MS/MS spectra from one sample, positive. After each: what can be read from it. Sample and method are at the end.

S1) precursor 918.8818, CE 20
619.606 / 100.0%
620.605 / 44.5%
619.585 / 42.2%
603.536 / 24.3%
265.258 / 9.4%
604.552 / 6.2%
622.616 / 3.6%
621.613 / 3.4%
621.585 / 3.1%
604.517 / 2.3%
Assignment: The ion is C59H116NO5+. Class: Glycerolipids. Elutes at 10.6 min.
Fragment ions: m/z 619.606 C41H79O3+

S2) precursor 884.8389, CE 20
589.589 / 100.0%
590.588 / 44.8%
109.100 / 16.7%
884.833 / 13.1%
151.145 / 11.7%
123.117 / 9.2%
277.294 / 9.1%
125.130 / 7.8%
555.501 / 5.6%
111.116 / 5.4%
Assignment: Unknown. Elutes at 10.2 min.

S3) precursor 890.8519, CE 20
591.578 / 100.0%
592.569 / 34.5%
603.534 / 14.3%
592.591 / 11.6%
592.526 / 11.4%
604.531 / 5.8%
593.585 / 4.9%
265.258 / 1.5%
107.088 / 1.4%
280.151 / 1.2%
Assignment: The ion is C57H112NO5+. Class: Glycerolipids. Elutes at 10.1 min.
Fragment ions: m/z 591.578 C39H75O3+; m/z 592.526 C37H70NO4+; m/z 592.569 C38H74NO3+; m/z 593.585 C39H77O3+

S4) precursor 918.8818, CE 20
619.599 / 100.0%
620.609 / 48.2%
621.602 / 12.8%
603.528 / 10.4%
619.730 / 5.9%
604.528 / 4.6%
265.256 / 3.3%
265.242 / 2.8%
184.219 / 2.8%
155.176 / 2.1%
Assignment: Likely formula C59H112O5 ([M+NH4]+, ion C59H116NO5+). Class: Glycerolipids. Elutes at 10.6 min.
Fragment ions: m/z 619.599 C41H79O3+

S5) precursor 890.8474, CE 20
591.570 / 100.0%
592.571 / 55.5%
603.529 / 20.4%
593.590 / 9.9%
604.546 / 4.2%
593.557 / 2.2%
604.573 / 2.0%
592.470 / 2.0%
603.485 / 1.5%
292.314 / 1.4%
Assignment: The ion is C57H112NO5+. Class: Glycerolipids. Elutes at 10.1 min.
Fragment ions: m/z 591.570 C39H75O3+; m/z 592.571 C38H74NO3+; m/z 593.590 C39H77O3+

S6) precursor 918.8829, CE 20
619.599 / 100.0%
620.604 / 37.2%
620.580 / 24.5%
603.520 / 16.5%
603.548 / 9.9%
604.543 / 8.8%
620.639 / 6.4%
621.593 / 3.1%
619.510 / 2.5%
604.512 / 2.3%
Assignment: The ion is C59H116NO5+. Class: Glycerolipids. Elutes at 10.6 min.
Fragment ions: m/z 619.599 C41H79O3+; m/z 620.639 C41H82NO2+

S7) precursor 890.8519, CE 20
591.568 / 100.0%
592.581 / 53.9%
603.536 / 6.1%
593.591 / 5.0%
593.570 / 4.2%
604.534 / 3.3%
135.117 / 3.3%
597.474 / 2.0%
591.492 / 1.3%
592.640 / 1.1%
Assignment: Likely formula C57H108O5 ([M+NH4]+, ion C57H112NO5+). Class: Glycerolipids. Elutes at 10.1 min.
Fragment ions: m/z 591.568 C39H75O3+; m/z 593.591 C39H77O3+

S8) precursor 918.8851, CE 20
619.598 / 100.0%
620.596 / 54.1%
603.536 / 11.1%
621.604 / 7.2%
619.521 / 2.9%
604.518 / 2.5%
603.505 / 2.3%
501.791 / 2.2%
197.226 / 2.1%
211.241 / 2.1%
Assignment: The ion is C59H116NO5+. Class: Glycerolipids. Elutes at 10.6 min.
Fragment ions: m/z 619.598 C41H79O3+; m/z 620.596 C40H78NO3+

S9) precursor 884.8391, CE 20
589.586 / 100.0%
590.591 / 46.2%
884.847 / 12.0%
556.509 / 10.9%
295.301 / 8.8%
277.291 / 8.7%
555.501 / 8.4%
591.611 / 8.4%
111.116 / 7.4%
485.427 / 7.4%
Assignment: No annotation. Elutes at 10.2 min.

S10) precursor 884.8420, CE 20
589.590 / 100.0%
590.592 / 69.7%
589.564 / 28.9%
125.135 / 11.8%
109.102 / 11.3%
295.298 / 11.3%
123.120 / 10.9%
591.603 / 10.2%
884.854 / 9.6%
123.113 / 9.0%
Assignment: No confident match or formula. Elutes at 10.1 min.

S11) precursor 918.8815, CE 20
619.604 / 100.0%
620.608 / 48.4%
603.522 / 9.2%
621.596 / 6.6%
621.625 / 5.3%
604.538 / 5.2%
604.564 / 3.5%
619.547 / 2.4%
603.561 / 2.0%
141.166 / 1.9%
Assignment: Likely formula C59H112O5 ([M+NH4]+, ion C59H116NO5+). Class: Glycerolipids. Elutes at 10.6 min.
Fragment ions: m/z 619.604 C41H79O3+

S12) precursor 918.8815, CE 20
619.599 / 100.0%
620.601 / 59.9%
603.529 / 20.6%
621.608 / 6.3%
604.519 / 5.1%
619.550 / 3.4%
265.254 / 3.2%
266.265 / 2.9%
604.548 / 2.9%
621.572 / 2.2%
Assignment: The ion is C59H116NO5+. Class: Glycerolipids. Elutes at 10.6 min.
Fragment ions: m/z 619.599 C41H79O3+; m/z 620.601 C40H78NO3+

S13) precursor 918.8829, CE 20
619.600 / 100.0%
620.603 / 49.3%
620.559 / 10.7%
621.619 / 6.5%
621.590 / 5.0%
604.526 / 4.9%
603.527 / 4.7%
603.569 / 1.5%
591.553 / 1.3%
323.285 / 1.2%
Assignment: The ion is C59H116NO5+. Class: Glycerolipids. Elutes at 10.6 min.
Fragment ions: m/z 619.600 C41H79O3+; m/z 620.559 C39H74NO4+; m/z 621.619 C41H81O3+

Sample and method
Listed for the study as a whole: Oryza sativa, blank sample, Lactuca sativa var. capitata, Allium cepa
Mass spectrometer: Waters Xevo G2 Q-Tof
Sample: organism: Fragaria x ananassa; tissue: calyx
Title: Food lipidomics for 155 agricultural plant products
